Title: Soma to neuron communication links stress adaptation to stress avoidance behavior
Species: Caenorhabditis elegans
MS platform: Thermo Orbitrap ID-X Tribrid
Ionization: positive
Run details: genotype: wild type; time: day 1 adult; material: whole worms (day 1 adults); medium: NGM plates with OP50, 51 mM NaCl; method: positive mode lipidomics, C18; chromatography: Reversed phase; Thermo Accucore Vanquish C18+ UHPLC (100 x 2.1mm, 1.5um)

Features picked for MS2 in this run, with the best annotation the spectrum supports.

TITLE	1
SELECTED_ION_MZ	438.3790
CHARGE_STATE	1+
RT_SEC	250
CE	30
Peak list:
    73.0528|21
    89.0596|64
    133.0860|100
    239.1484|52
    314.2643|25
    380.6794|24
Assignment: Ion formula C23H52NO6+; adduct and structure open. Likely class: Organooxygen compounds. (p = 0.97)

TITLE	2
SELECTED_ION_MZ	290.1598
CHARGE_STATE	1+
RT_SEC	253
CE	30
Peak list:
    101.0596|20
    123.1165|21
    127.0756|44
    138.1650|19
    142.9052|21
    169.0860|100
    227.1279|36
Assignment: Peaks explained: 227.1279 C12H19O4+, 169.0860 C9H13O3+, 127.0756 C7H11O2+, 123.1165 C9H15+, 101.0596 C5H9O2+. Ion formula C13H24NO6+; adduct and structure open. (p = 0.95)

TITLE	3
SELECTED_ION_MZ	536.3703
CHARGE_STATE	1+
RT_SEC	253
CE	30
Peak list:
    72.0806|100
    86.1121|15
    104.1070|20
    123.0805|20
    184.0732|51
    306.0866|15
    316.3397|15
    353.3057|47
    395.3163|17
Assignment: Fragments are those of a lysophosphatidylcholine. Mass fits LPC 19:1, C27H54NO7P, as [M+H]+.

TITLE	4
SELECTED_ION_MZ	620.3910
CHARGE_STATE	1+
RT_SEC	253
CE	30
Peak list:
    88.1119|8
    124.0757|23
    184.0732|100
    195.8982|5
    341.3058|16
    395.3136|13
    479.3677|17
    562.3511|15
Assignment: Ion formula C31H59NO9P+; adduct and structure open. Likely class: Glycerophospholipids. (p = 0.98)

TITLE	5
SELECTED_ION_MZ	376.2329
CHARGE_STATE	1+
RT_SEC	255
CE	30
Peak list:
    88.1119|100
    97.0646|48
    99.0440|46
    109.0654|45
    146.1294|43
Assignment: Fragments: 97.0646 C6H9O+, 88.1119 C5H14N+. Ion formula C18H34NO7+; adduct and structure open. (p = 0.90)

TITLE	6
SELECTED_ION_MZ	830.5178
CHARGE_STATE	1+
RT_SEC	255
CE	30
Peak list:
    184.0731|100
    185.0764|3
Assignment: No annotation.

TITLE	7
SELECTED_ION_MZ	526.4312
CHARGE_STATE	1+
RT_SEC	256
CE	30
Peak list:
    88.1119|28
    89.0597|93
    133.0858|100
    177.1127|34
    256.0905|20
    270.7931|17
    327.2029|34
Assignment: Ion formula C27H60NO8+; adduct and structure open. Likely class: Organooxygen compounds. (p = 0.99)

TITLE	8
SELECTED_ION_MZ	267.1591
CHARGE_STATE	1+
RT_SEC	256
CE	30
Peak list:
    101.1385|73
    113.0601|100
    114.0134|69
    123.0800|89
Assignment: Ion formula C15H23O4+; adduct and structure open. (p = 0.94)

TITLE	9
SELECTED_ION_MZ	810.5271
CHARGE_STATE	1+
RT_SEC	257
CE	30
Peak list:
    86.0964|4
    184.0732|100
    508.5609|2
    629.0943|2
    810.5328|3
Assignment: Ion formula C44H77NO10P+; adduct and structure open. Likely class: Glycerophospholipids. (p = 1.00).
Structure candidates, most likely first: CCCCCCCCCCCCCCCC(=O)OCC(COP(=O)([O-])OCC[N+](C)(C)C)OC(=O)CCCC=CCC1C=CC(=O)C1=CC1OC1CCCCC as [M+H]+: 10%; CCCCCC(=O)C=CC=CCCCCCCCC(=O)OCC(COP(=O)(O)OCC[N+](C)(C)C)OC(=O)CCCCCCCCc1oc(CCC)c(C)c1C as [M+H]+: 9%; CCC=CCC(O)C=CC=CCCCCCCCC(=O)OC(COC(=O)CCCCCCCCc1oc(CCC)c(C)c1C)COP(=O)(O)OCC[N+](C)(C)C as [M+H]+: 7%; CCC=CCC=CC=CC(O)CCCCCCCC(=O)OC(COC(=O)CCCCCCCCc1oc(CCC)c(C)c1C)COP(=O)(O)OCC[N+](C)(C)C as [M+H]+: 7%; CCCCCC=CC=CC(=O)CCCCCCCC(=O)OCC(COP(=O)(O)OCC[N+](C)(C)C)OC(=O)CCCCCCCCc1oc(CCC)c(C)c1C as [M+H]+: 7%; none of these: 60%

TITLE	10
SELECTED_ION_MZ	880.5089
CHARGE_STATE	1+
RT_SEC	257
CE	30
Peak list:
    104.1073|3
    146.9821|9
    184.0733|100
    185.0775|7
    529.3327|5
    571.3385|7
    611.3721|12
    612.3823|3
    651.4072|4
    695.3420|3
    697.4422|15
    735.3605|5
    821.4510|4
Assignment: Unknown.

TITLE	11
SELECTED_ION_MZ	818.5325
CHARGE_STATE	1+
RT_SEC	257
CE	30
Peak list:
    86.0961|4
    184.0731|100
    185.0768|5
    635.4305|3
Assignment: Lipid PC 38:8;O (C46H76NO9P, [M+H]+); chains and positions are not fixed. (p = 0.94)

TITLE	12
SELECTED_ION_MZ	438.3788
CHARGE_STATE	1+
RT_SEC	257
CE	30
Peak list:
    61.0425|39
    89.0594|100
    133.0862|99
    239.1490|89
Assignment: Ion formula C23H52NO6+; adduct and structure open. Likely class: Organooxygen compounds. (p = 0.93).
Structure candidates for C23H48O6 [M+NH4]+, most likely first: 2-[2-[2-[2-(2-tridecoxyethoxy)ethoxy]ethoxy]ethoxy]ethanol, CCCCCCCCCCCCCOCCOCCOCCOCCOCCO: 17%; CC(C)CC(C)CCCC(C)CCOCCOCCOCCOCCOCCO: 6%; CCC(CCCCCCOCCOCCOCCOCCOCCO)CC(C)C: 4%; none of these: 73%

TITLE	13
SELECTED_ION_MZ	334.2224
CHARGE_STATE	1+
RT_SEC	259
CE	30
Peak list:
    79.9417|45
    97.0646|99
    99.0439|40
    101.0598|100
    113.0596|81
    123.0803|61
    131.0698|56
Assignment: Main product ions: 113.0596 C6H9O2+, 101.0598 C5H9O2+, 97.0646 C6H9O+. Ion formula C16H32NO6+; adduct and structure open. (p = 0.95)

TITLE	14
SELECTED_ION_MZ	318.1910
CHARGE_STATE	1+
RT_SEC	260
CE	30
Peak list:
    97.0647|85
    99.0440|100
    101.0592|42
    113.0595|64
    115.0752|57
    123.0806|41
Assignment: Peaks explained: 113.0595 C6H9O2+, 99.0440 C5H7O2+, 97.0647 C6H9O+. Best ion formula, uncertain: C15H28NO6+. (p = 0.87)

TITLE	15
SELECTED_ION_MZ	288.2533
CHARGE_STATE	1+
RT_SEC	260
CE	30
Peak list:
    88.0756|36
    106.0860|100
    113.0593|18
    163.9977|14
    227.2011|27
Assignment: [M+H]+ of C16H33NO3: Lauryl diethanolamide, CCCCCCCCCCCC(=O)N(CCO)CCO, or an isomer much like it. Likely class: Fatty Acyls. (p = 0.98).
Structure candidates for C16H33NO3 [M+H]+, most likely first: Lauryl diethanolamide, CCCCCCCCCCCC(=O)N(CCO)CCO: 16%; none of these: 84%

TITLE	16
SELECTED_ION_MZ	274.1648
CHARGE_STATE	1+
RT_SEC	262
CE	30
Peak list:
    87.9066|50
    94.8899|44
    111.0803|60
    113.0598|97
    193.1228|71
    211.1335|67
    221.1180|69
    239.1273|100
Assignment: Ion C13H24NO5+, likely [M+NH4]+ of C13H20O5; structure open. (p = 0.96)

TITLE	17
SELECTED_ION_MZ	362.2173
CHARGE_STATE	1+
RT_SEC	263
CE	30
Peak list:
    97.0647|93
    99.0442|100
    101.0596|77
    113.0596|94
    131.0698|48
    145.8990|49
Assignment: Fragments: 113.0596 C6H9O2+, 99.0442 C5H7O2+. Ion formula C17H32NO7+; adduct and structure open. (p = 0.97)

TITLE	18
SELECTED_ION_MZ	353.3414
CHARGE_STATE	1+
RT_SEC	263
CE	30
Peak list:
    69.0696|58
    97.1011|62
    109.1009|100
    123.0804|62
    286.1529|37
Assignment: Best ion formula, uncertain: C23H45O2+. (p = 0.66).
Structure candidates for C23H44O2 [M+H]+, most likely first: C=CCCCCCOC(=O)CCCCCCCCCCCCCCC (in silico): 7%; [(Z)-octadec-9-enyl] 3-methylbutanoate, CCCCCCCCC=CCCCCCCCCOC(=O)CC(C)C: 3%; none of these: 90%

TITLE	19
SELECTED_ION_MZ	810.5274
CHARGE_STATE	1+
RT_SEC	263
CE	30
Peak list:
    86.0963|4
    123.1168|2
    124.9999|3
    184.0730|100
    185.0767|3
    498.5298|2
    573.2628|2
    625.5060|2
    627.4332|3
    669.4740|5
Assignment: Ion formula C44H77NO10P+; adduct and structure open. Likely class: Glycerophospholipids. (p = 1.00).
Structure candidates, most likely first: CCCCCCCCCCCCCCCC(=O)OCC(COP(=O)([O-])OCC[N+](C)(C)C)OC(=O)CCCC=CCC1C=CC(=O)C1=CC1OC1CCCCC as [M+H]+: 10%; CCCCCC(=O)C=CC=CCCCCCCCC(=O)OCC(COP(=O)(O)OCC[N+](C)(C)C)OC(=O)CCCCCCCCc1oc(CCC)c(C)c1C as [M+H]+: 9%; CCC=CCC(O)C=CC=CCCCCCCCC(=O)OC(COC(=O)CCCCCCCCc1oc(CCC)c(C)c1C)COP(=O)(O)OCC[N+](C)(C)C as [M+H]+: 7%; CCC=CCC=CC=CC(O)CCCCCCCC(=O)OC(COC(=O)CCCCCCCCc1oc(CCC)c(C)c1C)COP(=O)(O)OCC[N+](C)(C)C as [M+H]+: 7%; CCCCCC=CC=CC(=O)CCCCCCCC(=O)OCC(COP(=O)(O)OCC[N+](C)(C)C)OC(=O)CCCCCCCCc1oc(CCC)c(C)c1C as [M+H]+: 7%; none of these: 60%

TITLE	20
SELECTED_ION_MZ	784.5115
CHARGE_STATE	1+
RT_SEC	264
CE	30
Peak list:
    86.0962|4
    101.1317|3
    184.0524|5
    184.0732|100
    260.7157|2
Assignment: Ion formula C42H75NO10P+; adduct and structure open. (p = 0.92)

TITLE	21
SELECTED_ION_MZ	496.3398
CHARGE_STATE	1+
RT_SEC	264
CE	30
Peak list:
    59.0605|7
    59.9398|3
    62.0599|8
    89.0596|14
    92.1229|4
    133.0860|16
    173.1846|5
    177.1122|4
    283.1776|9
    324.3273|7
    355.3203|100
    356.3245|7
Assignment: Peaks explained: 355.3203 C22H43O3+, 62.0599 C2H8NO+. [M+H]+ of LPE 19:0, C24H50NO7P (rule-based lipid annotation).

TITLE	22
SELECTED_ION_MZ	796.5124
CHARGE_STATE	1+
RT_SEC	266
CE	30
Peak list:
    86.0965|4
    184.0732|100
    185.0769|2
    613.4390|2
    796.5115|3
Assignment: Ion formula C43H75NO10P+; adduct and structure open. Likely class: Glycerophospholipids. (p = 0.98).
Structure candidates for C43H75NO10P [M]+, most likely first: CCCc1cc(C)c(CCCCCCCCC(=O)OCC(COP(=O)(O)OCC[N+](C)(C)C)OC(=O)CCCCCCCCc2oc(CCC)c(C)c2C)o1 (in silico): 6%; CCCc1cc(C)c(CCCCCCCCC(=O)OC(COC(=O)CCCCCCCCc2oc(CCC)c(C)c2C)COP(=O)(O)OCC[N+](C)(C)C)o1 (in silico): 5%; none of these: 89%

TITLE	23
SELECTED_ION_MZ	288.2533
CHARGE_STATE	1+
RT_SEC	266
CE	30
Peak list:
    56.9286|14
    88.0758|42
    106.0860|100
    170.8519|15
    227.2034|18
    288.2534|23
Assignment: Fragment formulas: 106.0860 C4H12NO2+, 88.0758 C4H10NO+. [M+H]+ of C16H33NO3: Lauryl diethanolamide, CCCCCCCCCCCC(=O)N(CCO)CCO, or an isomer much like it. Likely class: Fatty Acyls. (p = 0.98).
Structure candidates for C16H33NO3 [M+H]+, most likely first: Lauryl diethanolamide, CCCCCCCCCCCC(=O)N(CCO)CCO: 16%; none of these: 84%

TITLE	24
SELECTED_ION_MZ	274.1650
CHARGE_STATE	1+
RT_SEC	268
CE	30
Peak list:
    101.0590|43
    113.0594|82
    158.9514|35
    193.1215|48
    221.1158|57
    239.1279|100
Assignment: Ion C13H24NO5+, likely [M+NH4]+ of C13H20O5; structure open. (p = 0.96)

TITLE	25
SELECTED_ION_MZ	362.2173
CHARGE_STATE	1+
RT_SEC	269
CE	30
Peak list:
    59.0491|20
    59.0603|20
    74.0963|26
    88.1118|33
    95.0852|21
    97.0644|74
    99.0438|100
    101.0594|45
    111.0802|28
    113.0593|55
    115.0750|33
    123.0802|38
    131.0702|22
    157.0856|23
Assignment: Peaks explained: 99.0438 C5H7O2+, 97.0644 C6H9O+. Ion formula C17H32NO7+; adduct and structure open. (p = 0.98)

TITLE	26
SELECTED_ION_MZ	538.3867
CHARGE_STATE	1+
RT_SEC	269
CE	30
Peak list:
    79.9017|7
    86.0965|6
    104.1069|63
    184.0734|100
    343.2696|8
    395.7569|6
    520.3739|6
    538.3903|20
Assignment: Assigned ions: 520.3739 C27H55NO6P+, 184.0734 C5H15NO4P+, 104.1069 C5H14NO+, 86.0965 C5H12N+. [M+H]+ of LPC 19:0, C27H56NO7P (rule-based lipid annotation).

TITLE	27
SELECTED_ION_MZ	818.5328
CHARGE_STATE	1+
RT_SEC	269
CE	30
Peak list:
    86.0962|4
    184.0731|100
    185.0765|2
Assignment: Lipid PC 38:8;O (C46H76NO9P, [M+H]+); chains and positions are not fixed. (p = 0.94)

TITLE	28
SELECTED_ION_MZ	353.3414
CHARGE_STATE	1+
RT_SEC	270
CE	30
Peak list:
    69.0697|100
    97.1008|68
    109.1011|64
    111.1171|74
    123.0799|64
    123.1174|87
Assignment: Ion formula C23H45O2+; adduct and structure open. (p = 0.98)

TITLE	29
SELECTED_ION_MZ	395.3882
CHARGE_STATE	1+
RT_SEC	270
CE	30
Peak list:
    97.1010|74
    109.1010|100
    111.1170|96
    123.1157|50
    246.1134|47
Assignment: Ion formula C26H51O2+; adduct and structure open. (p = 0.95)

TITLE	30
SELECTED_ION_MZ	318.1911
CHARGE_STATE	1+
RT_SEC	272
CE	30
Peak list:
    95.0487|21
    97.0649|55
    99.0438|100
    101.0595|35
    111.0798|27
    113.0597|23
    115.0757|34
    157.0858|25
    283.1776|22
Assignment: Best ion formula, uncertain: C15H28NO6+. (p = 0.87)

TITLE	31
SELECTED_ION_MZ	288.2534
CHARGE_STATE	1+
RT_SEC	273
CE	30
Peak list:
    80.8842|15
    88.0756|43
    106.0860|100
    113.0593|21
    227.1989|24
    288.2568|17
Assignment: Fragment formulas: 113.0593 C6H9O2+, 106.0860 C4H12NO2+, 88.0756 C4H10NO+. [M+H]+ of C16H33NO3: Lauryl diethanolamide, CCCCCCCCCCCC(=O)N(CCO)CCO, or an isomer much like it. Likely class: Fatty Acyls. (p = 0.97).
Structure candidates for C16H33NO3 [M+H]+, most likely first: Lauryl diethanolamide, CCCCCCCCCCCC(=O)N(CCO)CCO: 16%; none of these: 84%

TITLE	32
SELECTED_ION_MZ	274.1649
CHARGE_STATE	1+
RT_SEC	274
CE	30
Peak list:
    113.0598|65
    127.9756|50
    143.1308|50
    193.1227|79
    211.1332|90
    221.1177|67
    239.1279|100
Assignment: Ion formula C13H24NO5+; adduct and structure open. (p = 1.00)

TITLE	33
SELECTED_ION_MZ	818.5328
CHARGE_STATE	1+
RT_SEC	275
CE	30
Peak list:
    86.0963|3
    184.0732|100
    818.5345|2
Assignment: Lipid PC 38:8;O (C46H76NO9P, [M+H]+); chains and positions are not fixed. (p = 0.94)
